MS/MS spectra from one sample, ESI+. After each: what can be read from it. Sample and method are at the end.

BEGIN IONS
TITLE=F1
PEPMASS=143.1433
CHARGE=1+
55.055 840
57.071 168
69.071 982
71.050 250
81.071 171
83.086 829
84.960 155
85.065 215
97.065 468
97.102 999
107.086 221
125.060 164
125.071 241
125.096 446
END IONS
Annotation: C9H19O+; most likely C9H18O as [M+H]+. No structure assigned. Confidence 0.99. It comes off at 1.3 min.
Peak assignments: 55.055 C4H7+ (loss of C5H12O) | 57.071 C4H9+ (loss of C5H10O) | 69.071 C5H9+ (loss of C4H10O) | 71.050 C4H7O+ (loss of C5H12) | 81.071 C6H9+ (loss of C3H10O) | 83.086 C6H11+ (loss of C3H8O) | 85.065 C5H9O+ (loss of C4H10) | 97.102 C7H13+ (loss of C2H6O)

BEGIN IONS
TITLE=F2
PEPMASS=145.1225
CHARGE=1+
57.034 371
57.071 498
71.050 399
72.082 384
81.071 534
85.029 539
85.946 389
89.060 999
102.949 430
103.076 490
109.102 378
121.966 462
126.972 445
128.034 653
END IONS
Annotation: Ion formula C8H17O2+; adduct and structure open. Confidence 0.99. It comes off at 1.3 min.
Peak assignments: 57.034 C3H5O+ (loss of C5H12O) | 57.071 C4H9+ (loss of C4H8O2) | 71.050 C4H7O+ (loss of C4H10O) | 81.071 C6H9+ (loss of C2H8O2) | 103.076 C5H11O2+ (loss of C3H6) | 109.102 C8H13+ (loss of 2 H2O)

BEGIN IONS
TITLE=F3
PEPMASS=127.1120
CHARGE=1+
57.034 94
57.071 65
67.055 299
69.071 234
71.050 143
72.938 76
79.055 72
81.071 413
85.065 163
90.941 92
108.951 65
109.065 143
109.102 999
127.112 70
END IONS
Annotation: Ion formula C8H15O+; adduct and structure open. Confidence 1.00. It comes off at 1.3 min.
Peak assignments: 57.034 C3H5O+ (loss of C5H10) | 57.071 C4H9+ (loss of C4H6O) | 67.055 C5H7+ (loss of C3H8O) | 69.071 C5H9+ (loss of C3H6O) | 71.050 C4H7O+ (loss of C4H8) | 79.055 C6H7+ (loss of C2H8O) | 81.071 C6H9+ (loss of C2H6O) | 85.065 C5H9O+ (loss of C3H6) | 109.102 C8H13+ (loss of H2O) | 127.112 C8H15O+ (precursor)

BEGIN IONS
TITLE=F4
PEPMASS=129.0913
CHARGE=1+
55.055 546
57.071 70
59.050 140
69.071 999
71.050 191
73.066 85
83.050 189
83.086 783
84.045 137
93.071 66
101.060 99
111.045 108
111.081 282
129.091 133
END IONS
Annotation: C7H13O2+; most likely C7H12O2 as [M+H]+. No structure assigned. Confidence 0.91. It comes off at 1.3 min.
Peak assignments: 55.055 C4H7+ (loss of C3H6O2) | 57.071 C4H9+ (loss of C3H4O2) | 59.050 C3H7O+ (loss of C4H6O) | 69.071 C5H9+ (loss of C2H4O2) | 71.050 C4H7O+ (loss of C3H6O) | 73.066 C4H9O+ (loss of C3H4O) | 83.050 C5H7O+ (loss of C2H6O) | 83.086 C6H11+ (loss of CH2O2) | 93.071 C7H9+ (loss of 2 H2O) | 101.060 C5H9O2+ (loss of C2H4) | 111.081 C7H11O+ (loss of H2O) | 129.091 C7H13O2+ (precursor)

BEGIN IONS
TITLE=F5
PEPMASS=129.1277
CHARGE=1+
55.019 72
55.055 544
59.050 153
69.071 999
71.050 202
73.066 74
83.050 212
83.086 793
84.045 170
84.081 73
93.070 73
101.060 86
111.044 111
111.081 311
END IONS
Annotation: C8H17O+; most likely C8H16O as [M+H]+. No structure assigned. Confidence 0.96. It comes off at 1.3 min.
Peak assignments: 55.055 C4H7+ (loss of C4H10O) | 59.050 C3H7O+ (loss of C5H10) | 69.071 C5H9+ (loss of C3H8O) | 71.050 C4H7O+ (loss of C4H10) | 73.066 C4H9O+ (loss of C4H8) | 83.086 C6H11+ (loss of C2H6O)
Candidates for C8H16O [M+H]+, with the chance of each: 1-Octen-3-ol, C=CC(O)CCCCC (0.11) | 3,4-dimethylhexanal, CCC(C)C(C)CC=O (0.03) | something else (0.86)

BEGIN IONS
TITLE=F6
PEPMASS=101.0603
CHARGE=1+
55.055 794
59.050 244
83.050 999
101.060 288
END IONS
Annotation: Ion formula C5H9O2+; adduct and structure open. Class: Lactones. May be an in-source fragment. Confidence 1.00. It comes off at 1.4 min.
Peak assignments: 55.055 C4H7+ (loss of CH2O2) | 59.050 C3H7O+ (loss of C2H2O) | 83.050 C5H7O+ (loss of H2O) | 101.060 C5H9O2+ (precursor)

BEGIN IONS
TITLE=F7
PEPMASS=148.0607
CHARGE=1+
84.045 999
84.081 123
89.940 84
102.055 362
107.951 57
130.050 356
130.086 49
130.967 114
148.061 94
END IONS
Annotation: C5H9NO4, seen as [M+H]+; assigned to glutamic acid, NC(CCC(=O)O)C(=O)O. Class: Carboxylic acids and derivatives. Confidence 0.92. It comes off at 1.4 min.
Peak assignments: 84.045 C4H6NO+ (loss of CH2O2 + H2O) | 102.055 C4H8NO2+ (loss of CH2O2) | 130.050 C5H8NO3+ (loss of H2O) | 148.061 C5H10NO4+ (precursor)
Candidates for C5H9NO4 [M+H]+, with the chance of each: glutamic acid, NC(CCC(=O)O)C(=O)O (0.92) | something else (0.08)

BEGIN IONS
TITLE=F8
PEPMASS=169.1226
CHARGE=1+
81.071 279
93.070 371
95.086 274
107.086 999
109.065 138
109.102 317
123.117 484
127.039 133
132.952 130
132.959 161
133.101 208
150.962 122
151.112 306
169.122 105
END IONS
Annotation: C10H17O2+; most likely C10H16O2 as [M+H]+. No structure assigned. Confidence 0.98. It comes off at 1.4 min.
Peak assignments: 81.071 C6H9+ (loss of C4H8O2) | 93.070 C7H9+ (loss of C3H8O2) | 95.086 C7H11+ (loss of C3H6O2) | 107.086 C8H11+ (loss of C2H6O2) | 109.065 C7H9O+ (loss of C3H8O) | 109.102 C8H13+ (loss of C2H4O2) | 123.117 C9H15+ (loss of CH2O2) | 133.101 C10H13+ (loss of 2 H2O) | 151.112 C10H15O+ (loss of H2O) | 169.122 C10H17O2+ (precursor)

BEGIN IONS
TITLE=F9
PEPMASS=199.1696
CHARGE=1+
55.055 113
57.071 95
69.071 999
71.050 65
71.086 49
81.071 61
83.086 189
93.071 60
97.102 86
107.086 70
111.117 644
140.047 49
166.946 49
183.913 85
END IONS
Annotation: Ion formula C12H23O2+; adduct and structure open. Confidence 1.00. It comes off at 1.5 min.
Peak assignments: 55.055 C4H7+ (loss of C8H16O2) | 57.071 C4H9+ (loss of C8H14O2) | 69.071 C5H9+ (loss of C7H14O2) | 71.050 C4H7O+ (loss of C8H16O) | 71.086 C5H11+ (loss of C7H12O2) | 81.071 C6H9+ (loss of C6H14O2) | 83.086 C6H11+ (loss of C6H12O2) | 93.071 C7H9+ (loss of C5H14O2) | 97.102 C7H13+ (loss of C5H10O2) | 107.086 C8H11+ (loss of C4H12O2) | 111.117 C8H15+ (loss of C4H8O2)

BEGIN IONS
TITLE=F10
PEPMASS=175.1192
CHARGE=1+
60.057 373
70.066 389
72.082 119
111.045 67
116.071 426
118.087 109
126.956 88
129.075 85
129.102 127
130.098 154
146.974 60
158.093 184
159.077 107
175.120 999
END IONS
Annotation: [M+H]+ of C6H14N4O2. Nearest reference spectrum Arginine, N=C(N)NCCCC(N)C(=O)O; the fit is partial, so an isomer is as likely. Class: Carboxylic acids and derivatives. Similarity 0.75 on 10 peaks. It comes off at 1.5 min.
Peak assignments: 70.066 C4H8N+ (loss of C2H7N3O2) | 72.082 C4H10N+ (loss of C2H5N3O2) | 116.071 C5H10NO2+ (loss of CH5N3) | 130.098 C5H12N3O+ (loss of CH3NO) | 158.093 C6H12N3O2+ (loss of NH3) | 175.120 C6H15N4O2+ (precursor)

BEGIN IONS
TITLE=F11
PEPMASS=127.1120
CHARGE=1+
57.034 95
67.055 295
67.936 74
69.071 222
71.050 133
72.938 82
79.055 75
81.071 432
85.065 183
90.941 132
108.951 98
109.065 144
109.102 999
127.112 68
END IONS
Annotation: Ion formula C8H15O+; adduct and structure open. Confidence 1.00. It comes off at 1.5 min.
Peak assignments: 57.034 C3H5O+ (loss of C5H10) | 67.055 C5H7+ (loss of C3H8O) | 69.071 C5H9+ (loss of C3H6O) | 71.050 C4H7O+ (loss of C4H8) | 79.055 C6H7+ (loss of C2H8O) | 81.071 C6H9+ (loss of C2H6O) | 85.065 C5H9O+ (loss of C3H6) | 109.102 C8H13+ (loss of H2O) | 127.112 C8H15O+ (precursor)

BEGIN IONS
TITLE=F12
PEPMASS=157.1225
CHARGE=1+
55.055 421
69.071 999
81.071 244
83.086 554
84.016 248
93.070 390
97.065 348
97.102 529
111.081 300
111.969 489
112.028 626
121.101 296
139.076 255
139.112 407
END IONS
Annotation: C9H17O2+; most likely C9H16O2 as [M+H]+. No structure assigned. Confidence 0.99. It comes off at 1.5 min.
Peak assignments: 55.055 C4H7+ (loss of C5H10O2) | 69.071 C5H9+ (loss of C4H8O2) | 81.071 C6H9+ (loss of C3H8O2) | 83.086 C6H11+ (loss of C3H6O2) | 93.070 C7H9+ (loss of C2H8O2) | 97.065 C6H9O+ (loss of C3H8O) | 97.102 C7H13+ (loss of C2H4O2) | 111.081 C7H11O+ (loss of C2H6O) | 121.101 C9H13+ (loss of 2 H2O) | 139.112 C9H15O+ (loss of H2O)
Candidates for C9H16O2 [M+H]+, with the chance of each: Hept-trans-2-en-1-yl acetate, CCCCC=CCOC(C)=O (0.06) | hex-2-en-1-yl propanoate, CCCC=CCOC(=O)CC (0.05) | Delta-nonalactone, CCCCC1CCCC(=O)O1 (0.05) | Allyl hexanoate, C=CCOC(=O)CCCCC (0.03) | something else (0.81)

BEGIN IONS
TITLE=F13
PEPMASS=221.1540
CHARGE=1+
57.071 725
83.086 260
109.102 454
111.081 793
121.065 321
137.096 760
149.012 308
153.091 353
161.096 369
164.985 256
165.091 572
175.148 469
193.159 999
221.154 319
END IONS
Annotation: Ion formula C14H21O2+; adduct and structure open. Confidence 1.00. It comes off at 1.6 min.
Peak assignments: 57.071 C4H9+ (loss of C10H12O2) | 83.086 C6H11+ (loss of C8H10O2) | 109.102 C8H13+ (loss of C6H8O2) | 111.081 C7H11O+ (loss of C7H10O) | 121.065 C8H9O+ (loss of C6H12O) | 137.096 C9H13O+ (loss of C5H8O) | 153.091 C9H13O2+ (loss of C5H8) | 161.096 C11H13O+ (loss of C3H8O) | 165.091 C10H13O2+ (loss of C4H8) | 175.148 C13H19+ (loss of CH2O2) | 193.159 C13H21O+ (loss of CO) | 221.154 C14H21O2+ (precursor)

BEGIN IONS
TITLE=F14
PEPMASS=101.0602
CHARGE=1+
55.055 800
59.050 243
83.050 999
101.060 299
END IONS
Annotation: Ion formula C5H9O2+; adduct and structure open. Class: Lactones. May be an in-source fragment. Confidence 1.00. It comes off at 1.6 min.
Peak assignments: 55.055 C4H7+ (loss of CH2O2) | 59.050 C3H7O+ (loss of C2H2O) | 83.050 C5H7O+ (loss of H2O) | 101.060 C5H9O2+ (precursor)

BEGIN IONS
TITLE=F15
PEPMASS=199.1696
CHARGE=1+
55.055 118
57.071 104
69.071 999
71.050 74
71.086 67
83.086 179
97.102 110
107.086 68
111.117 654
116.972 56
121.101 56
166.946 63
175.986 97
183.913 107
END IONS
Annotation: Ion formula C12H23O2+; adduct and structure open. Confidence 1.00. It comes off at 1.7 min.
Peak assignments: 55.055 C4H7+ (loss of C8H16O2) | 57.071 C4H9+ (loss of C8H14O2) | 69.071 C5H9+ (loss of C7H14O2) | 71.050 C4H7O+ (loss of C8H16O) | 71.086 C5H11+ (loss of C7H12O2) | 83.086 C6H11+ (loss of C6H12O2) | 97.102 C7H13+ (loss of C5H10O2) | 107.086 C8H11+ (loss of C4H12O2) | 111.117 C8H15+ (loss of C4H8O2) | 121.101 C9H13+ (loss of C3H10O2)

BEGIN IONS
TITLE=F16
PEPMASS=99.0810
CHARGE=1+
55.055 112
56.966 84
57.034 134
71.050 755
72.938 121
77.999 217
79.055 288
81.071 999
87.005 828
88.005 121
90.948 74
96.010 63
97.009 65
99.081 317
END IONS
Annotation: Ion formula C6H11O+; adduct and structure open. Confidence 0.92. It comes off at 1.8 min.
Peak assignments: 55.055 C4H7+ (loss of C2H4O) | 57.034 C3H5O+ (loss of C3H6) | 71.050 C4H7O+ (loss of C2H4) | 81.071 C6H9+ (loss of H2O) | 99.081 C6H11O+ (precursor)

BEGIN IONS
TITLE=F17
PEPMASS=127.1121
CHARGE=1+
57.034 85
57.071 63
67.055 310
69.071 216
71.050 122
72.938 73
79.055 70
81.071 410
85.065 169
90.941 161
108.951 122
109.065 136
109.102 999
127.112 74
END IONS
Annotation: Ion formula C8H15O+; adduct and structure open. Confidence 1.00. It comes off at 1.8 min.
Peak assignments: 57.034 C3H5O+ (loss of C5H10) | 57.071 C4H9+ (loss of C4H6O) | 67.055 C5H7+ (loss of C3H8O) | 69.071 C5H9+ (loss of C3H6O) | 71.050 C4H7O+ (loss of C4H8) | 79.055 C6H7+ (loss of C2H8O) | 81.071 C6H9+ (loss of C2H6O) | 85.065 C5H9O+ (loss of C3H6) | 109.102 C8H13+ (loss of H2O) | 127.112 C8H15O+ (precursor)

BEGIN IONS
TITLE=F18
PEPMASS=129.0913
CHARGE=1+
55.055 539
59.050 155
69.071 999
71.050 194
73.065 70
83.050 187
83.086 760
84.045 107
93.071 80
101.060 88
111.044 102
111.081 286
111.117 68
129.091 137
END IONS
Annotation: C7H13O2+; most likely C7H12O2 as [M+H]+. No structure assigned. Confidence 0.91. It comes off at 1.8 min.
Peak assignments: 55.055 C4H7+ (loss of C3H6O2) | 59.050 C3H7O+ (loss of C4H6O) | 69.071 C5H9+ (loss of C2H4O2) | 71.050 C4H7O+ (loss of C3H6O) | 73.065 C4H9O+ (loss of C3H4O) | 83.050 C5H7O+ (loss of C2H6O) | 83.086 C6H11+ (loss of CH2O2) | 93.071 C7H9+ (loss of 2 H2O) | 101.060 C5H9O2+ (loss of C2H4) | 111.081 C7H11O+ (loss of H2O) | 129.091 C7H13O2+ (precursor)

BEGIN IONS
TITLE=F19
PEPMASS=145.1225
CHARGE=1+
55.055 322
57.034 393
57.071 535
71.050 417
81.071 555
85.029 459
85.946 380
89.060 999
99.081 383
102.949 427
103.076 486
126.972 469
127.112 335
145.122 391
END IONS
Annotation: Ion formula C8H17O2+; adduct and structure open. Confidence 1.00. It comes off at 1.8 min.
Peak assignments: 55.055 C4H7+ (loss of C4H10O2) | 57.034 C3H5O+ (loss of C5H12O) | 57.071 C4H9+ (loss of C4H8O2) | 71.050 C4H7O+ (loss of C4H10O) | 81.071 C6H9+ (loss of C2H8O2) | 99.081 C6H11O+ (loss of C2H6O) | 103.076 C5H11O2+ (loss of C3H6) | 127.112 C8H15O+ (loss of H2O) | 145.122 C8H17O2+ (precursor)

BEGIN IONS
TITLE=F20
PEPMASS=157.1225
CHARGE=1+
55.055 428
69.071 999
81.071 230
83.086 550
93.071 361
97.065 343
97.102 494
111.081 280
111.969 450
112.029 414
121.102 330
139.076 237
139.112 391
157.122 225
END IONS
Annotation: C9H17O2+; most likely C9H16O2 as [M+H]+. No structure assigned. Confidence 0.99. It comes off at 1.8 min.
Peak assignments: 55.055 C4H7+ (loss of C5H10O2) | 69.071 C5H9+ (loss of C4H8O2) | 81.071 C6H9+ (loss of C3H8O2) | 83.086 C6H11+ (loss of C3H6O2) | 93.071 C7H9+ (loss of C2H8O2) | 97.065 C6H9O+ (loss of C3H8O) | 97.102 C7H13+ (loss of C2H4O2) | 111.081 C7H11O+ (loss of C2H6O) | 121.102 C9H13+ (loss of 2 H2O) | 139.112 C9H15O+ (loss of H2O) | 157.122 C9H17O2+ (precursor)
Candidates for C9H16O2 [M+H]+, with the chance of each: Hept-trans-2-en-1-yl acetate, CCCCC=CCOC(C)=O (0.06) | hex-2-en-1-yl propanoate, CCCC=CCOC(=O)CC (0.05) | Delta-nonalactone, CCCCC1CCCC(=O)O1 (0.05) | Allyl hexanoate, C=CCOC(=O)CCCCC (0.03) | something else (0.81)

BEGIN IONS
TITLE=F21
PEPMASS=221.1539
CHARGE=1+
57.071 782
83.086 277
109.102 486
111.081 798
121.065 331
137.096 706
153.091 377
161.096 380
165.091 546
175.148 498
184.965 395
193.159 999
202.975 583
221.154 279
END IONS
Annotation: Ion formula C14H21O2+; adduct and structure open. Confidence 1.00. It comes off at 1.8 min.
Peak assignments: 57.071 C4H9+ (loss of C10H12O2) | 83.086 C6H11+ (loss of C8H10O2) | 109.102 C8H13+ (loss of C6H8O2) | 111.081 C7H11O+ (loss of C7H10O) | 121.065 C8H9O+ (loss of C6H12O) | 137.096 C9H13O+ (loss of C5H8O) | 153.091 C9H13O2+ (loss of C5H8) | 161.096 C11H13O+ (loss of C3H8O) | 165.091 C10H13O2+ (loss of C4H8) | 175.148 C13H19+ (loss of CH2O2) | 193.159 C13H21O+ (loss of CO) | 221.154 C14H21O2+ (precursor)

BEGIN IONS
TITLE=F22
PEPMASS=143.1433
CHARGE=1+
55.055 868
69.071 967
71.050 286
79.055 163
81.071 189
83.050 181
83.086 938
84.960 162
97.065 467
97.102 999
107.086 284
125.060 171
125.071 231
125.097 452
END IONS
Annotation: C9H19O+; most likely C9H18O as [M+H]+. No structure assigned. Confidence 0.99. It comes off at 1.8 min.
Peak assignments: 55.055 C4H7+ (loss of C5H12O) | 69.071 C5H9+ (loss of C4H10O) | 71.050 C4H7O+ (loss of C5H12) | 81.071 C6H9+ (loss of C3H10O) | 83.086 C6H11+ (loss of C3H8O) | 97.102 C7H13+ (loss of C2H6O)

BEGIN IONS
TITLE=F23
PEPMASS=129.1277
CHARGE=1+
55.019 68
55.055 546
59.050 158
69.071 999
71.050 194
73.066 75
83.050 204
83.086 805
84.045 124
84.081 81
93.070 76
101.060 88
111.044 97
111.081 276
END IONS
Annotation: C8H17O+; most likely C8H16O as [M+H]+. No structure assigned. Confidence 0.96. It comes off at 1.8 min.
Peak assignments: 55.055 C4H7+ (loss of C4H10O) | 59.050 C3H7O+ (loss of C5H10) | 69.071 C5H9+ (loss of C3H8O) | 71.050 C4H7O+ (loss of C4H10) | 73.066 C4H9O+ (loss of C4H8) | 83.086 C6H11+ (loss of C2H6O)
Candidates for C8H16O [M+H]+, with the chance of each: 1-Octen-3-ol, C=CC(O)CCCCC (0.11) | 3,4-dimethylhexanal, CCC(C)C(C)CC=O (0.03) | something else (0.86)

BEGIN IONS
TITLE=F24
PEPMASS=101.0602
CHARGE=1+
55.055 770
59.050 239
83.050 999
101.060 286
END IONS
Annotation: C5H9O2+; most likely C5H8O2 as [M+H]+. No structure assigned. Class: Lactones. Confidence 0.95. It comes off at 1.9 min.
Peak assignments: 55.055 C4H7+ (loss of CH2O2) | 59.050 C3H7O+ (loss of C2H2O) | 83.050 C5H7O+ (loss of H2O) | 101.060 C5H9O2+ (precursor)
Candidates for C5H8O2 [M+H]+, with the chance of each: 5-valerolactone, O=C1CCCCO1 (0.47) | pent-2-enoic acid, CCC=CC(=O)O (0.09) | 4-ethyloxetan-2-one, CCC1CC(=O)O1 (0.05) | something else (0.39)

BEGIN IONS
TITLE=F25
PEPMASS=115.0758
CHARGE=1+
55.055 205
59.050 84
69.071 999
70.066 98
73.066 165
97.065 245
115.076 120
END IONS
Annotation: C6H11O2+; most likely C6H10O2 as [M+H]+. No structure assigned. Class: Lactones. Confidence 0.99. It comes off at 1.9 min.
Peak assignments: 55.055 C4H7+ (loss of C2H4O2) | 59.050 C3H7O+ (loss of C3H4O) | 69.071 C5H9+ (loss of CH2O2) | 73.066 C4H9O+ (loss of C2H2O) | 97.065 C6H9O+ (loss of H2O) | 115.076 C6H11O2+ (precursor)

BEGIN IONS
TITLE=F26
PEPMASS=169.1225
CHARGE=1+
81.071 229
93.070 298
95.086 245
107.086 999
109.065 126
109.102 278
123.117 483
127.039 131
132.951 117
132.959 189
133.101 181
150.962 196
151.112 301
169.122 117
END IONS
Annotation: C10H17O2+; most likely C10H16O2 as [M+H]+. No structure assigned. Confidence 0.97. It comes off at 2.0 min.
Peak assignments: 81.071 C6H9+ (loss of C4H8O2) | 93.070 C7H9+ (loss of C3H8O2) | 95.086 C7H11+ (loss of C3H6O2) | 107.086 C8H11+ (loss of C2H6O2) | 109.065 C7H9O+ (loss of C3H8O) | 109.102 C8H13+ (loss of C2H4O2) | 123.117 C9H15+ (loss of CH2O2) | 133.101 C10H13+ (loss of 2 H2O) | 151.112 C10H15O+ (loss of H2O) | 169.122 C10H17O2+ (precursor)

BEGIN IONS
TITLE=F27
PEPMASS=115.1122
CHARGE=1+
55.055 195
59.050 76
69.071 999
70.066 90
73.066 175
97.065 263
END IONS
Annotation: C7H15O+; most likely C7H14O as [M+H]+. No structure assigned. Class: Organooxygen compounds. Confidence 0.94. It comes off at 2.0 min.
Peak assignments: 55.055 C4H7+ (loss of C3H8O) | 59.050 C3H7O+ (loss of C4H8) | 69.071 C5H9+ (loss of C2H6O) | 73.066 C4H9O+ (loss of C3H6)

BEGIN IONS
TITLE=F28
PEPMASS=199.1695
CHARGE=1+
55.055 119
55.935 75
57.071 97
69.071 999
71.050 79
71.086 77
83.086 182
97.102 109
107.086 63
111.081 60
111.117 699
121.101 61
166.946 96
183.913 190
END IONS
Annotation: Ion formula C12H23O2+; adduct and structure open. Confidence 1.00. It comes off at 2.0 min.
Peak assignments: 55.055 C4H7+ (loss of C8H16O2) | 57.071 C4H9+ (loss of C8H14O2) | 69.071 C5H9+ (loss of C7H14O2) | 71.050 C4H7O+ (loss of C8H16O) | 71.086 C5H11+ (loss of C7H12O2) | 83.086 C6H11+ (loss of C6H12O2) | 97.102 C7H13+ (loss of C5H10O2) | 107.086 C8H11+ (loss of C4H12O2) | 111.081 C7H11O+ (loss of C5H12O) | 111.117 C8H15+ (loss of C4H8O2) | 121.101 C9H13+ (loss of C3H10O2)

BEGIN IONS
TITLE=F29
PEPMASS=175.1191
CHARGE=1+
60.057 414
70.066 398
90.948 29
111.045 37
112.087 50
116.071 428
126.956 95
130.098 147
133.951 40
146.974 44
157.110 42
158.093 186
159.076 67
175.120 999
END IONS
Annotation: Level 3: C6H14N4O2 | [M+H]+ | Arginine or isomer | N=C(N)NCCCC(N)C(=O)O. (Carboxylic acids and derivatives). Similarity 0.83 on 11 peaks. It comes off at 2.0 min.
Peak assignments: 70.066 C4H8N+ (loss of C2H7N3O2) | 112.087 C5H10N3+ (loss of CH5NO2) | 116.071 C5H10NO2+ (loss of CH5N3) | 130.098 C5H12N3O+ (loss of CH3NO) | 157.110 C6H13N4O+ (loss of H2O) | 158.093 C6H12N3O2+ (loss of NH3) | 175.120 C6H15N4O2+ (precursor)

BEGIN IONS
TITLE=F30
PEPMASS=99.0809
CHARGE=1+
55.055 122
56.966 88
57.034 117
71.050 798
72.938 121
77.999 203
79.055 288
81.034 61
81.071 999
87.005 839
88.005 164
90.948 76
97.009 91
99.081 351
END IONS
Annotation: Ion formula C6H11O+; adduct and structure open. Confidence 0.92. It comes off at 2.0 min.
Peak assignments: 55.055 C4H7+ (loss of C2H4O) | 57.034 C3H5O+ (loss of C3H6) | 71.050 C4H7O+ (loss of C2H4) | 81.071 C6H9+ (loss of H2O) | 99.081 C6H11O+ (precursor)

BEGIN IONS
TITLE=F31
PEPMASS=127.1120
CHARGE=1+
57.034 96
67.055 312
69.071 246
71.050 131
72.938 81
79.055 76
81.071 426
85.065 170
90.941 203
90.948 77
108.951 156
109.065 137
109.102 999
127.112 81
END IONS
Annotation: Ion formula C8H15O+; adduct and structure open. Confidence 1.00. It comes off at 2.1 min.
Peak assignments: 57.034 C3H5O+ (loss of C5H10) | 67.055 C5H7+ (loss of C3H8O) | 69.071 C5H9+ (loss of C3H6O) | 71.050 C4H7O+ (loss of C4H8) | 79.055 C6H7+ (loss of C2H8O) | 81.071 C6H9+ (loss of C2H6O) | 85.065 C5H9O+ (loss of C3H6) | 109.102 C8H13+ (loss of H2O) | 127.112 C8H15O+ (precursor)

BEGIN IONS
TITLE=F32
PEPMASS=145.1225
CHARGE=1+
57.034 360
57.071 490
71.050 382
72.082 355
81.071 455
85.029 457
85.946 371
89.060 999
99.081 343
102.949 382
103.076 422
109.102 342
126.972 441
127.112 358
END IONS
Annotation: C8H17O2+; most likely C8H16O2 as [M+H]+. No structure assigned. Confidence 0.98. It comes off at 2.1 min.
Peak assignments: 57.034 C3H5O+ (loss of C5H12O) | 57.071 C4H9+ (loss of C4H8O2) | 71.050 C4H7O+ (loss of C4H10O) | 81.071 C6H9+ (loss of C2H8O2) | 99.081 C6H11O+ (loss of C2H6O) | 103.076 C5H11O2+ (loss of C3H6) | 109.102 C8H13+ (loss of 2 H2O) | 127.112 C8H15O+ (loss of H2O)
Candidates for C8H16O2 [M+H]+, with the chance of each: octanoate, CCCCCCCC(=O)O (0.25) | 5-Methylheptanoic acid, CCC(C)CCCC(=O)O (0.05) | something else (0.70)

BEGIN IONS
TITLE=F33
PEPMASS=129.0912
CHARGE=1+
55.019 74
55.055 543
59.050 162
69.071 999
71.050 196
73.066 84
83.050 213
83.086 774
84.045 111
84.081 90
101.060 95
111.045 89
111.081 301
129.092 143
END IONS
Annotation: C7H13O2+; most likely C7H12O2 as [M+H]+. No structure assigned. Confidence 0.90. It comes off at 2.1 min.
Peak assignments: 55.019 C3H3O+ (loss of C4H10O) | 55.055 C4H7+ (loss of C3H6O2) | 59.050 C3H7O+ (loss of C4H6O) | 69.071 C5H9+ (loss of C2H4O2) | 71.050 C4H7O+ (loss of C3H6O) | 73.066 C4H9O+ (loss of C3H4O) | 83.050 C5H7O+ (loss of C2H6O) | 83.086 C6H11+ (loss of CH2O2) | 101.060 C5H9O2+ (loss of C2H4) | 111.081 C7H11O+ (loss of H2O) | 129.092 C7H13O2+ (precursor)

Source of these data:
Organism or sample type: Mus musculus
Acquired on: Q-Exactive
Study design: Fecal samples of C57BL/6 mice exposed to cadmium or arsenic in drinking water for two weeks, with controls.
Material: feces
Time: 2 weeks exposure
Strain: C57BL/6
Method: nanoLC Q-Exactive positive DDA
Medium: drinking water
Dataset: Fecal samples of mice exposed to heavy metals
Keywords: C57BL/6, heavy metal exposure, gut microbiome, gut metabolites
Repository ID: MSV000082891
